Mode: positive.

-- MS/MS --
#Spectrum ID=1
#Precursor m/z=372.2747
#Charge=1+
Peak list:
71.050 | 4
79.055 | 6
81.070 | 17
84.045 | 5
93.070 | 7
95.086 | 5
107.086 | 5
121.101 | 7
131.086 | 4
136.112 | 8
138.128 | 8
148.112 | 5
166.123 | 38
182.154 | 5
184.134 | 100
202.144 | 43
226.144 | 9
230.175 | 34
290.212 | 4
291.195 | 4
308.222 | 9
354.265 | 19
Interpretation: C20H38NO5+; most likely C20H37NO5 as [M+H]+. No structure assigned. Confidence 0.87. tR 8.9 min.
Fragment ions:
- 354.265 C20H36NO4+ loss of H2O
- 308.222 C18H30NO3+ loss of C2H8O2
- 291.195 C18H27O3+ loss of C2H11NO2
- 230.175 C12H24NO3+
- 226.144 C12H20NO3+
- 202.144 C10H20NO3+
- 184.134 C10H18NO2+
- 182.154 C11H20NO+
- 166.123 C10H16NO+
- 148.112 C10H14N+
- 138.128 C9H16N+
- 136.112 C9H14N+
- 131.086 C10H11+
- 121.101 C9H13+
- 107.086 C8H11+
- 95.086 C7H11+
- 93.070 C7H9+
- 84.045 C4H6NO+
- 81.070 C6H9+
- 79.055 C6H7+

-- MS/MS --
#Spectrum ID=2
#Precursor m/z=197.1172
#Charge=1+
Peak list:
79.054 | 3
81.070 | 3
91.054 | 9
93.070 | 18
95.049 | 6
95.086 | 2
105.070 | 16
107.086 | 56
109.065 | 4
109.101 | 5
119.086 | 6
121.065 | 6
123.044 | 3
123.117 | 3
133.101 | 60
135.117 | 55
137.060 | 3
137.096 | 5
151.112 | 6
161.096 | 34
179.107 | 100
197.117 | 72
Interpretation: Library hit: Loliolide; C11H16O3; [M+H]+; CC1(C)CC(O)CC2(C)OC(=O)C=C12. Belongs to Organoheterocyclic compounds / Benzofurans. tR 9.1 min.
Fragment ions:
- 197.117 C11H17O3+ (precursor)
- 179.107 C11H15O2+ loss of H2O
- 161.096 C11H13O+ loss of 2 H2O
- 151.112 C10H15O+ loss of CH2O2
- 137.096 C9H13O+ loss of C2H4O2
- 137.060 C8H9O2+ loss of C3H8O
- 135.117 C10H15+ loss of CH2O3
- 133.101 C10H13+ loss of CH2O2 + H2O
- 123.117 C9H15+ loss of C2H2O3
- 123.044 C7H7O2+ loss of C4H10O
- 121.065 C8H9O+ loss of C3H8O2
- 119.086 C9H11+ loss of C2H6O3
- 109.101 C8H13+ loss of C3H4O3
- 109.065 C7H9O+ loss of C4H8O2
- 107.086 C8H11+ loss of C3H6O3
- 105.070 C8H9+ loss of C3H8O3
- 95.086 C7H11+
- 95.049 C6H7O+
- 93.070 C7H9+
- 91.054 C7H7+
- 81.070 C6H9+
- 79.054 C6H7+

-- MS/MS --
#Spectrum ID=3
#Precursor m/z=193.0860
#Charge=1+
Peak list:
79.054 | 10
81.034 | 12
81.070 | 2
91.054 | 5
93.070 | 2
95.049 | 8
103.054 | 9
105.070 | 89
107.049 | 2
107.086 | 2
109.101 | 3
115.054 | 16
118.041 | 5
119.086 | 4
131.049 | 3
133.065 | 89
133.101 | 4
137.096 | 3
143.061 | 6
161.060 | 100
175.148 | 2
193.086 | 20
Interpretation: Ion formula C11H13O3+; adduct and structure open. Confidence 1.00. tR 8.6 min.
Fragment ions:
- 193.086 C11H13O3+ (precursor)
- 161.060 C10H9O2+ loss of CH4O
- 133.065 C9H9O+ loss of C2H4O2
- 115.054 C9H7+ loss of C2H6O3
- 105.070 C8H9+ loss of C3H4O3
- 103.054 C8H7+ loss of C3H6O3
- 95.049 C6H7O+ loss of C5H6O2
- 91.054 C7H7+
- 81.034 C5H5O+
- 79.054 C6H7+

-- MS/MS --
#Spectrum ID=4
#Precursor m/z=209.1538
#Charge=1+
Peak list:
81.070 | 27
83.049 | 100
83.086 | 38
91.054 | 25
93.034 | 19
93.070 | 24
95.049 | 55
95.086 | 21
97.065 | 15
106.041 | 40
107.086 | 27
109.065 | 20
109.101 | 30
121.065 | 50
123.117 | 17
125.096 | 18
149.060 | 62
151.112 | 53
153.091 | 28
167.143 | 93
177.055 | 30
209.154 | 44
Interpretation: Ion formula C13H21O2+; adduct and structure open. Confidence 1.00. tR 8.9 min.
Fragment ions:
- 209.154 C13H21O2+ (precursor)
- 167.143 C11H19O+ loss of C2H2O
- 153.091 C9H13O2+ loss of C4H8
- 151.112 C10H15O+ loss of C3H6O
- 125.096 C8H13O+ loss of C5H8O
- 123.117 C9H15+ loss of C4H6O2
- 121.065 C8H9O+ loss of C5H12O
- 109.101 C8H13+
- 109.065 C7H9O+
- 107.086 C8H11+
- 106.041 C7H6O+•
- 97.065 C6H9O+
- 95.086 C7H11+
- 95.049 C6H7O+
- 93.070 C7H9+
- 93.034 C6H5O+
- 91.054 C7H7+
- 83.086 C6H11+
- 83.049 C5H7O+
- 81.070 C6H9+

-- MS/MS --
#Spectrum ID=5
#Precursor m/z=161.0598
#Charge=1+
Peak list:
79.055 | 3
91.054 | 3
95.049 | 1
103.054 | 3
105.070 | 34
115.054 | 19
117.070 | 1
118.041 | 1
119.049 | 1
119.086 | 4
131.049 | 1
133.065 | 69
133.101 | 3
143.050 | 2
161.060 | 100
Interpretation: Ion formula C10H9O2+; adduct and structure open. Confidence 1.00. tR 9.1 min.
Fragment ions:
- 161.060 C10H9O2+ (precursor)
- 133.065 C9H9O+ loss of CO
- 115.054 C9H7+ loss of CH2O2
- 105.070 C8H9+ loss of C2O2
- 103.054 C8H7+ loss of C2H2O2
- 91.054 C7H7+ loss of C3H2O2
- 79.055 C6H7+ loss of C4H2O2

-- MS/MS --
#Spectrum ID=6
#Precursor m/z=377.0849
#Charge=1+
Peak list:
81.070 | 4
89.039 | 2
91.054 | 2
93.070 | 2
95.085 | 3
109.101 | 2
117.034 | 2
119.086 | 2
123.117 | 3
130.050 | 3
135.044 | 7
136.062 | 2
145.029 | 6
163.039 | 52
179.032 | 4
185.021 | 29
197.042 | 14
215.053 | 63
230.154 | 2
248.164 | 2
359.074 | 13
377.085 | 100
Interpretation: Level 3: C16H18O9 | [M+Na]+ | Chlorogenic Acid or isomer | O=C(C=Cc1ccc(O)c(O)c1)OC1CC(O)(C(=O)O)CC(O)C1O. Belongs to Organic oxygen compounds / Organooxygen compounds. tR 8.6 min.
Fragment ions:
- 377.085 C16H18NaO9+ (precursor)
- 359.074 C16H16NaO8+ loss of H2O
- 215.053 C7H12NaO6+
- 197.042 C7H10NaO5+
- 185.021 C9H6NaO3+
- 179.032 C7H8NaO4+
- 163.039 C9H7O3+

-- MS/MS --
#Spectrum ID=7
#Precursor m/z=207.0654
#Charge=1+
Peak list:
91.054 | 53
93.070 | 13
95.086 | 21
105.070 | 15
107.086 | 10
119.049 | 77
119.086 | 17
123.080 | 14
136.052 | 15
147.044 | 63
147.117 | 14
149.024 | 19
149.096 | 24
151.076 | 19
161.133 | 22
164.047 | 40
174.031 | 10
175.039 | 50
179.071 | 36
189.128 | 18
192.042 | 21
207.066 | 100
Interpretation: Ion formula C11H11O4+; adduct and structure open. May be an in-source fragment. Confidence 1.00. tR 9.1 min.
Fragment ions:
- 207.066 C11H11O4+ (precursor)
- 192.042 C10H8O4+•
- 179.071 C10H11O3+ loss of CO
- 175.039 C10H7O3+ loss of CH4O
- 174.031 C10H6O3+•
- 164.047 C9H8O3+•
- 151.076 C9H11O2+ loss of C2O2
- 149.024 C8H5O3+ loss of C3H6O
- 147.044 C9H7O2+ loss of C2H4O2
- 136.052 C8H8O2+•
- 123.080 C8H11O+ loss of C3O3
- 119.086 C9H11+ loss of C2O4
- 119.049 C8H7O+ loss of C3H4O3
- 107.086 C8H11+ loss of C3O4
- 105.070 C8H9+
- 93.070 C7H9+
- 91.054 C7H7+

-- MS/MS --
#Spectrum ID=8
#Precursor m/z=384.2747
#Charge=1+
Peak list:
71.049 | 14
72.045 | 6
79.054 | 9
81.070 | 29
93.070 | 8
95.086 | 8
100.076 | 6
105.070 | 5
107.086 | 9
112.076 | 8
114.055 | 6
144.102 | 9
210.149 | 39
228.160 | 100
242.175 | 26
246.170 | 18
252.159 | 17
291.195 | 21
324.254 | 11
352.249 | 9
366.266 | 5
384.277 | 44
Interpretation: Ion formula C21H38NO5+; adduct and structure open. Confidence 0.99. tR 8.8 min.
Fragment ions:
- 384.277 C21H38NO5+ (precursor)
- 366.266 C21H36NO4+ loss of H2O
- 352.249 C20H34NO4+ loss of CH4O
- 324.254 C19H34NO3+ loss of C2H4O2
- 291.195 C18H27O3+ loss of C3H11NO2
- 252.159 C14H22NO3+
- 246.170 C12H24NO4+
- 242.175 C13H24NO3+
- 228.160 C12H22NO3+
- 210.149 C12H20NO2+
- 144.102 C7H14NO2+
- 114.055 C5H8NO2+
- 112.076 C6H10NO+
- 107.086 C8H11+
- 105.070 C8H9+
- 100.076 C5H10NO+
- 95.086 C7H11+
- 93.070 C7H9+
- 81.070 C6H9+
- 79.054 C6H7+
- 72.045 C3H6NO+
- 71.049 C4H7O+

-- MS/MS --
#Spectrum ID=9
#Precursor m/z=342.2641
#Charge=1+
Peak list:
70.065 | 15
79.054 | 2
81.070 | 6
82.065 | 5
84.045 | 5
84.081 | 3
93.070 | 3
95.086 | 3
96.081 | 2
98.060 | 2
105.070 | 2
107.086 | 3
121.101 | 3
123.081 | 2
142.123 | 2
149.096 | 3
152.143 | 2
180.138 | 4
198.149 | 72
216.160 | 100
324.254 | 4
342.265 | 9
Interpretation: Ion formula C19H36NO4+; adduct and structure open. Confidence 0.99. tR 8.8 min.
Fragment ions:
- 342.265 C19H36NO4+ (precursor)
- 216.160 C11H22NO3+
- 198.149 C11H20NO2+
- 180.138 C11H18NO+
- 84.045 C4H6NO+
- 82.065 C5H8N+
- 81.070 C6H9+
- 70.065 C4H8N+

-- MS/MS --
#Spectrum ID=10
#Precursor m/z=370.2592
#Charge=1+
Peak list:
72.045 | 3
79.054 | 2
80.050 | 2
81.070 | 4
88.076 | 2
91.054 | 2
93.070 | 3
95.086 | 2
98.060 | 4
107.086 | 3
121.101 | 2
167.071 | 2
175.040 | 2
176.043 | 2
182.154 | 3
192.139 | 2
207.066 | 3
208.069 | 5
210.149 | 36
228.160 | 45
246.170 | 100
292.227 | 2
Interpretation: Ion formula C20H36NO5+; adduct and structure open. Confidence 0.99. tR 8.7 min.
Fragment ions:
- 246.170 C12H24NO4+
- 228.160 C12H22NO3+
- 210.149 C12H20NO2+

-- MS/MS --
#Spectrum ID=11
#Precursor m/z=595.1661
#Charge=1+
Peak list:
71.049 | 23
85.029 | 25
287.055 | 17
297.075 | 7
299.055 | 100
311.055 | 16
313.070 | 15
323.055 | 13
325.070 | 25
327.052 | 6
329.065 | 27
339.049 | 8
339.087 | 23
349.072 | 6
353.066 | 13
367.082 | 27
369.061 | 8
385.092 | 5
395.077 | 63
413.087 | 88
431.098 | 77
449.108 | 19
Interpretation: Ion formula C27H31O15+; adduct and structure open. Confidence 1.00. tR 8.8 min.
Fragment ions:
- 449.108 C21H21O11+
- 431.098 C21H19O10+
- 413.087 C21H17O9+
- 385.092 C20H17O8+
- 369.061 C19H13O8+
- 367.082 C20H15O7+
- 353.066 C19H13O7+
- 339.087 C19H15O6+
- 339.049 C18H11O7+
- 329.065 C17H13O7+
- 327.052 C17H11O7+
- 325.070 C18H13O6+
- 323.055 C18H11O6+
- 313.070 C17H13O6+
- 311.055 C17H11O6+
- 299.055 C16H11O6+
- 297.075 C17H13O5+
- 287.055 C15H11O6+
- 85.029 C4H5O2+
- 71.049 C4H7O+

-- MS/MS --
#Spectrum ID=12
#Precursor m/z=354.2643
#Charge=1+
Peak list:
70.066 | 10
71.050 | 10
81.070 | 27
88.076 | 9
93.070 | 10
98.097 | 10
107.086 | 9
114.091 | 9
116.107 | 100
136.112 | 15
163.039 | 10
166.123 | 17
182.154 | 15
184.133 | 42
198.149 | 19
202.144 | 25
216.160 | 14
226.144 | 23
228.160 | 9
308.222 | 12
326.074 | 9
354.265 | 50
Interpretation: Ion formula C20H36NO4+; adduct and structure open. Confidence 0.99. tR 8.8 min.
Fragment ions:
- 354.265 C20H36NO4+ (precursor)
- 308.222 C18H30NO3+ loss of C2H6O
- 228.160 C12H22NO3+
- 226.144 C12H20NO3+
- 216.160 C11H22NO3+
- 202.144 C10H20NO3+
- 198.149 C11H20NO2+
- 184.133 C10H18NO2+
- 182.154 C11H20NO+
- 166.123 C10H16NO+
- 163.039 C9H7O3+
- 136.112 C9H14N+
- 116.107 C6H14NO+
- 114.091 C6H12NO+
- 107.086 C8H11+
- 98.097 C6H12N+
- 93.070 C7H9+
- 88.076 C4H10NO+
- 81.070 C6H9+
- 71.050 C4H7O+
- 70.066 C4H8N+

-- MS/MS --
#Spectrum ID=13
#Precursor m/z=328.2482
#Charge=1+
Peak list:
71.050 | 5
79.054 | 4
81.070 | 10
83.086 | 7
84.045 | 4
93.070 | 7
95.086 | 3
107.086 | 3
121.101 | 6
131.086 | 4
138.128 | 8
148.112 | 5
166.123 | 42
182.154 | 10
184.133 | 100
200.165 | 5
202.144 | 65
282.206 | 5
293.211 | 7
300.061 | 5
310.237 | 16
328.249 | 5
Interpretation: C18H34NO4+; most likely C18H33NO4 as [M+H]+. No structure assigned. Confidence 0.81. tR 8.7 min.
Fragment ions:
- 328.249 C18H34NO4+ (precursor)
- 310.237 C18H32NO3+ loss of H2O
- 293.211 C18H29O3+ loss of H2O + NH3
- 282.206 C16H28NO3+ loss of C2H6O
- 202.144 C10H20NO3+
- 200.165 C11H22NO2+
- 184.133 C10H18NO2+
- 182.154 C11H20NO+
- 166.123 C10H16NO+
- 148.112 C10H14N+
- 138.128 C9H16N+
- 121.101 C9H13+
- 93.070 C7H9+
- 84.045 C4H6NO+
- 83.086 C6H11+
- 81.070 C6H9+
- 79.054 C6H7+
- 71.050 C4H7O+

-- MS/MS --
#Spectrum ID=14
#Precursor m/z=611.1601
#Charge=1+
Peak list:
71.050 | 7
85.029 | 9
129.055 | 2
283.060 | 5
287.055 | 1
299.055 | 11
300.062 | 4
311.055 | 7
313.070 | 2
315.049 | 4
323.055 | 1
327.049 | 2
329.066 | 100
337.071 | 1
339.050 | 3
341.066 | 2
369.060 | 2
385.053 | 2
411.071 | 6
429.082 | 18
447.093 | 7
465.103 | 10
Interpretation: Ion formula C27H31O16+; adduct and structure open. Likely class: Flavonoids. Confidence 1.00. tR 8.8 min.
Fragment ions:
- 465.103 C21H21O12+
- 447.093 C21H19O11+
- 429.082 C21H17O10+
- 329.066 C17H13O7+
- 315.049 C16H11O7+
- 311.055 C17H11O6+
- 299.055 C16H11O6+
- 283.060 C16H11O5+
- 85.029 C4H5O2+
- 71.050 C4H7O+

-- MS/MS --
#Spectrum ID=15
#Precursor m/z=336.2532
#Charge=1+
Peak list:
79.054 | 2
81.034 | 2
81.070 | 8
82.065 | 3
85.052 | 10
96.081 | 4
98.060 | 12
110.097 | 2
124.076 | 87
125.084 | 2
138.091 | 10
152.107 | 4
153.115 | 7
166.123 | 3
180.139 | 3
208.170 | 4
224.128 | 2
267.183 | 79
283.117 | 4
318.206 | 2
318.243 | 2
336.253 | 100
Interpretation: Ion formula C20H34NO3+; adduct and structure open. Confidence 1.00. tR 9.0 min.
Fragment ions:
- 336.253 C20H34NO3+ (precursor)
- 267.183 C15H25NO3+•
- 208.170 C13H22NO+
- 152.107 C9H14NO+
- 138.091 C8H12NO+
- 124.076 C7H10NO+
- 98.060 C5H8NO+
- 96.081 C6H10N+
- 81.070 C6H9+

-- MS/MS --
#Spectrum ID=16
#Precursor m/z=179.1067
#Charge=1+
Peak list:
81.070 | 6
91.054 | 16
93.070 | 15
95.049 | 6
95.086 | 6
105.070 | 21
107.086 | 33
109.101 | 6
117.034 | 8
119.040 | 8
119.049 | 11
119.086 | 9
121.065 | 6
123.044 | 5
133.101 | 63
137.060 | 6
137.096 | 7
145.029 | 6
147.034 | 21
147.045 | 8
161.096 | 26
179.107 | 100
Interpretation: Ion formula C11H15O2+; adduct and structure open. Confidence 1.00. tR 9.1 min.
Fragment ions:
- 179.107 C11H15O2+ (precursor)
- 161.096 C11H13O+ loss of H2O
- 137.096 C9H13O+ loss of C2H2O
- 137.060 C8H9O2+ loss of C3H6
- 133.101 C10H13+ loss of CH2O2
- 123.044 C7H7O2+ loss of C4H8
- 121.065 C8H9O+ loss of C3H6O
- 119.086 C9H11+ loss of C2H4O2
- 119.049 C8H7O+ loss of C3H8O
- 117.034 C8H5O+ loss of C3H10O
- 109.101 C8H13+ loss of C3H2O2
- 107.086 C8H11+ loss of C3H4O2
- 105.070 C8H9+ loss of C3H6O2
- 95.086 C7H11+ loss of C4H4O2
- 95.049 C6H7O+ loss of C5H8O
- 93.070 C7H9+ loss of C4H6O2
- 91.054 C7H7+ loss of C4H8O2
- 81.070 C6H9+ loss of C5H6O2

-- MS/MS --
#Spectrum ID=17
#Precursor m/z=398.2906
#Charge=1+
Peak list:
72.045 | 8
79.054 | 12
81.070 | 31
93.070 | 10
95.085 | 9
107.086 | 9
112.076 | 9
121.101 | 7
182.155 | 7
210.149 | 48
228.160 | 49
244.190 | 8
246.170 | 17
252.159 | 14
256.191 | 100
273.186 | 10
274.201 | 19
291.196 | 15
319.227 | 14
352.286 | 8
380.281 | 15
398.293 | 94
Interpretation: Tentative composition C22H40NO5+. Confidence 0.59. tR 9.0 min.
Fragment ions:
- 398.293 C22H40NO5+ (precursor)
- 380.281 C22H38NO4+ loss of H2O
- 352.286 C21H38NO3+ loss of CH2O2
- 319.227 C20H31O3+ loss of C2H9NO2
- 274.201 C14H28NO4+
- 256.191 C14H26NO3+
- 252.159 C14H22NO3+
- 246.170 C12H24NO4+
- 244.190 C13H26NO3+
- 228.160 C12H22NO3+
- 210.149 C12H20NO2+
- 182.155 C11H20NO+
- 121.101 C9H13+
- 112.076 C6H10NO+
- 107.086 C8H11+
- 95.085 C7H11+
- 93.070 C7H9+
- 81.070 C6H9+
- 79.054 C6H7+
- 72.045 C3H6NO+

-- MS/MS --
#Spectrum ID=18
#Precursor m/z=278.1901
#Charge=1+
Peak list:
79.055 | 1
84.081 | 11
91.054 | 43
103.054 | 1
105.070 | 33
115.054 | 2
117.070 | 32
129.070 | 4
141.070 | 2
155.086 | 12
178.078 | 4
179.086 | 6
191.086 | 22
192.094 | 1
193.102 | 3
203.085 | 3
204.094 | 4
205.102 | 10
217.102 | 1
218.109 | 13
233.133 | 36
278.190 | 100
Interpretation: [M+H]+ of Amitriptyline (C20H23N); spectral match. CN(C)CCC=C1c2ccccc2CCc2ccccc21. Belongs to Benzenoids > Dibenzocycloheptenes. tR 9.0 min.
Fragment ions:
- 278.190 C20H24N+ (precursor)
- 233.133 C18H17+ loss of C2H7N
- 218.109 C17H14+•
- 205.102 C16H13+ from *C=C1c2ccccc2CCc2ccccc21
- 193.102 C15H13+ loss of C5H11N
- 191.086 C15H11+ loss of C5H13N
- 179.086 C14H11+ loss of C6H13N
- 155.086 C12H11+
- 141.070 C11H9+
- 129.070 C10H9+
- 117.070 C9H9+
- 115.054 C9H7+
- 105.070 C8H9+
- 103.054 C8H7+
- 91.054 C7H7+ benzyl/tropylium
- 84.081 C5H10N+

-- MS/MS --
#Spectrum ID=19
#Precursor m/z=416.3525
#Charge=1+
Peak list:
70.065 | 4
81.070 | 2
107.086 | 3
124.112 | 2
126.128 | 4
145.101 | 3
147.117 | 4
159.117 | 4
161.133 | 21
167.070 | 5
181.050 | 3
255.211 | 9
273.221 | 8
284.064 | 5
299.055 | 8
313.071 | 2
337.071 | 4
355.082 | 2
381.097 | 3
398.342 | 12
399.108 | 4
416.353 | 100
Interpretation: Level 3: C27H45NO2 | [M+H]+ | Tomatidine or isomer | CC1CCC2(NC1)OC1CC3C4CCC5CC(O)CCC5(C)C4CCC3(C)C1C2C. Belongs to Lipids and lipid-like molecules / Steroids and steroid derivatives. tR 8.6 min.
Fragment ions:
- 416.353 C27H46NO2+ (precursor)
- 398.342 C27H44NO+ loss of H2O
- 273.221 C19H29O+
- 255.211 C19H27+
- 161.133 C12H17+
- 159.117 C12H15+
- 147.117 C11H15+
- 145.101 C11H13+
- 126.128 C8H16N+
- 124.112 C8H14N+
- 107.086 C8H11+
- 81.070 C6H9+
- 70.065 C4H8N+

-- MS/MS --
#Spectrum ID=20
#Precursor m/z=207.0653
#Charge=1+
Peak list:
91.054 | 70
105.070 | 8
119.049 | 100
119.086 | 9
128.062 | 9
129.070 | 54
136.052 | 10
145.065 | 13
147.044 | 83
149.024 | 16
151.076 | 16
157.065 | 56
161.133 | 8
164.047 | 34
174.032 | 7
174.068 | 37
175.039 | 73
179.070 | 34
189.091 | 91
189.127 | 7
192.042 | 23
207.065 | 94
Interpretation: Ion formula C11H11O4+; adduct and structure open. Confidence 0.99. tR 8.6 min.
Fragment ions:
- 207.065 C11H11O4+ (precursor)
- 192.042 C10H8O4+•
- 179.070 C10H11O3+ loss of CO
- 175.039 C10H7O3+ loss of CH4O
- 164.047 C9H8O3+•
- 151.076 C9H11O2+ loss of C2O2
- 149.024 C8H5O3+ loss of C3H6O
- 147.044 C9H7O2+ loss of C2H4O2
- 145.065 C10H9O+ loss of CH2O3
- 129.070 C10H9+ loss of CH2O4
- 119.086 C9H11+ loss of C2O4
- 119.049 C8H7O+ loss of C3H4O3
- 105.070 C8H9+
- 91.054 C7H7+
Structure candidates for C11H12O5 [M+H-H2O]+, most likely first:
- 16% 3-(4-hydroxy-2,5-dimethoxyphenyl)prop-2-enoic acid, COc1cc(C=CC(=O)O)c(OC)cc1O
- 10% Sinapic acid, COc1cc(C=CC(=O)O)cc(OC)c1O
- 3% 3-(3-hydroxy-4,5-dimethoxyphenyl)prop-2-enoic acid, COc1cc(C=CC(=O)O)cc(O)c1OC
- 3% 3-(3-hydroxy-2,4-dimethoxyphenyl)prop-2-enoic acid, COc1ccc(C=CC(=O)O)c(OC)c1O
- 68% something else

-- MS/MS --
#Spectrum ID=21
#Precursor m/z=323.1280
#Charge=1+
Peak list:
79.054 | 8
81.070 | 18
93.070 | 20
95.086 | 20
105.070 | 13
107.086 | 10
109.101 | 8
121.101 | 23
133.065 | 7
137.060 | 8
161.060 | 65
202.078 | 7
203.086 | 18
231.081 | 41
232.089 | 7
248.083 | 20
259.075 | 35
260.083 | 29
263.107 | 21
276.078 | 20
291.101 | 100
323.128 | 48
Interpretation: Ion formula C20H19O4+; adduct and structure open. Confidence 1.00. tR 8.9 min.
Fragment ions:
- 323.128 C20H19O4+ (precursor)
- 291.101 C19H15O3+ loss of CH4O
- 276.078 C18H12O3+•
- 263.107 C18H15O2+ loss of C2H4O2
- 260.083 C18H12O2+•
- 259.075 C18H11O2+ loss of C2H8O2
- 248.083 C17H12O2+•
- 231.081 C17H11O+ loss of C3H8O3
- 203.086 C16H11+
- 161.060 C10H9O2+
- 137.060 C8H9O2+
- 133.065 C9H9O+
- 121.101 C9H13+
- 109.101 C8H13+
- 107.086 C8H11+
- 105.070 C8H9+
- 95.086 C7H11+
- 93.070 C7H9+
- 81.070 C6H9+
- 79.054 C6H7+

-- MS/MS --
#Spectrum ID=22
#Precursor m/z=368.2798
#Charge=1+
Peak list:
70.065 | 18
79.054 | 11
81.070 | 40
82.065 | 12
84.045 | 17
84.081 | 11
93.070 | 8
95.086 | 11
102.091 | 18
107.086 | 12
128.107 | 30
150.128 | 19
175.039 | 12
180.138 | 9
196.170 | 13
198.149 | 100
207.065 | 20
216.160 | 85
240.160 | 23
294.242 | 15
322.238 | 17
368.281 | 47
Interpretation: Tentative composition C21H38NO4+. Confidence 0.78. tR 9.0 min.
Fragment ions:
- 368.281 C21H38NO4+ (precursor)
- 322.238 C19H32NO3+ loss of C2H6O
- 294.242 C18H32NO2+ loss of C3H6O2
- 240.160 C13H22NO3+
- 216.160 C11H22NO3+
- 198.149 C11H20NO2+
- 196.170 C12H22NO+
- 180.138 C11H18NO+
- 150.128 C10H16N+
- 128.107 C7H14NO+
- 107.086 C8H11+
- 102.091 C5H12NO+
- 95.086 C7H11+
- 93.070 C7H9+
- 84.081 C5H10N+
- 84.045 C4H6NO+
- 82.065 C5H8N+
- 81.070 C6H9+
- 79.054 C6H7+
- 70.065 C4H8N+

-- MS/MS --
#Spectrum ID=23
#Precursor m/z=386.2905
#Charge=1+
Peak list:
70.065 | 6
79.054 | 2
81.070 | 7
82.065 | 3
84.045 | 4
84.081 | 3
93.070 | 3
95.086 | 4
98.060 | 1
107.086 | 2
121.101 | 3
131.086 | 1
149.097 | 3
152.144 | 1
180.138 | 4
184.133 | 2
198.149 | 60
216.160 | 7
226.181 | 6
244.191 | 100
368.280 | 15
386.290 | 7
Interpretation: C21H40NO5+; most likely C21H39NO5 as [M+H]+. No structure assigned. Confidence 0.95. tR 9.0 min.
Fragment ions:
- 386.290 C21H40NO5+ (precursor)
- 368.280 C21H38NO4+ loss of H2O
- 244.191 C13H26NO3+
- 226.181 C13H24NO2+
- 216.160 C11H22NO3+
- 198.149 C11H20NO2+
- 180.138 C11H18NO+
- 84.045 C4H6NO+
- 81.070 C6H9+
- 70.065 C4H8N+

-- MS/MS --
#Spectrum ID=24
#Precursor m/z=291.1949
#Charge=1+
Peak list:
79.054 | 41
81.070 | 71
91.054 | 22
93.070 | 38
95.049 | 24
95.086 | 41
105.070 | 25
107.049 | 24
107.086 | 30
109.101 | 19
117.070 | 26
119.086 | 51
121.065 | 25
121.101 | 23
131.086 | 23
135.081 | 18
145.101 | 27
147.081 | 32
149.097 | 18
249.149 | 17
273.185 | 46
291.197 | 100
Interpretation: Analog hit: FA 18:2;O3 | [M+H-2H2O]+ | delta -2.0157 | -H2. Ion formula C18H27O3+. The formula is firmer than the structure. tR 8.8 min.
Fragment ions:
- 291.197 C18H27O3+ (precursor)
- 273.185 C18H25O2+ loss of H2O
- 149.097 C10H13O+
- 147.081 C10H11O+
- 145.101 C11H13+
- 135.081 C9H11O+
- 131.086 C10H11+
- 121.101 C9H13+
- 121.065 C8H9O+
- 119.086 C9H11+
- 117.070 C9H9+
- 109.101 C8H13+
- 107.086 C8H11+
- 107.049 C7H7O+
- 105.070 C8H9+
- 95.086 C7H11+
- 95.049 C6H7O+
- 93.070 C7H9+
- 91.054 C7H7+
- 81.070 C6H9+
- 79.054 C6H7+

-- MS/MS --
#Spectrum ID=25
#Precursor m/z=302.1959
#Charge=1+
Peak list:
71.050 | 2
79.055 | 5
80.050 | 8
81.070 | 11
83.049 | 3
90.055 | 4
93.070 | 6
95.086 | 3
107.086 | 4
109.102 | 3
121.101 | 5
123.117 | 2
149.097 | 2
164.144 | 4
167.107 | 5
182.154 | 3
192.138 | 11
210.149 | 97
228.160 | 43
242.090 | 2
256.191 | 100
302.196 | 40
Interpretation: C15H28NO5+; most likely C15H27NO5 as [M+H]+. No structure assigned. Confidence 0.97. tR 8.9 min.
Fragment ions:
- 302.196 C15H28NO5+ (precursor)
- 256.191 C14H26NO3+ loss of CH2O2
- 228.160 C12H22NO3+ loss of C3H6O2
- 210.149 C12H20NO2+ loss of C3H8O3
- 192.138 C12H18NO+
- 167.107 C10H15O2+
- 121.101 C9H13+
- 107.086 C8H11+
- 93.070 C7H9+
- 81.070 C6H9+
- 80.050 C5H6N+
- 79.055 C6H7+

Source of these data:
Source given for the study: Solanum lycopersicum
Mass spectrometer: Q Exactive
Method: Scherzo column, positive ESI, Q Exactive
Extract: methanol-water (1:1)
Dataset: Tomato Endophyte Positive Mode
